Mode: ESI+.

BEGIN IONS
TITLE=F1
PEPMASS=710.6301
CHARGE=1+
81.0697 35 C6H9+
83.0852 13 C6H11+
85.1006 9 C6H13+
88.1125 7 C5H14N+
95.0855 34 C7H11+
97.1010 18 C7H13+
102.1267 7 C6H16N+
109.1011 15 C8H13+
121.1010 10 C9H13+
123.1165 60 C9H15+
135.1178 8
137.1334 6
237.2218 8 C16H29O+
265.2520 7 C18H33O+
282.8799 7
297.9046 10
325.6625 7
349.0629 7
396.3176 10
397.3204 9
411.3484 51
424.3487 11
425.3555 10
439.3779 62 C27H51O4+
451.3786 86 C28H51O4+
479.4074 52 C30H55O4+
535.4707 100 C34H63O4+ loss of C9H21NO2
563.5098 12
END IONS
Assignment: Level 3: TG 40:1 | C43H80O6 | [M+NH4]+. RT 19.1 min. Energy setting: 30.

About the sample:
Source: Caenorhabditis elegans
MS platform: Thermo Orbitrap ID-X Tribrid
Material: whole worms (day 1 adults)
Time: day 1 adult
Method: positive mode lipidomics, C18
Genotype: wild type
Medium: NGM plates with OP50, 51 mM NaCl
Run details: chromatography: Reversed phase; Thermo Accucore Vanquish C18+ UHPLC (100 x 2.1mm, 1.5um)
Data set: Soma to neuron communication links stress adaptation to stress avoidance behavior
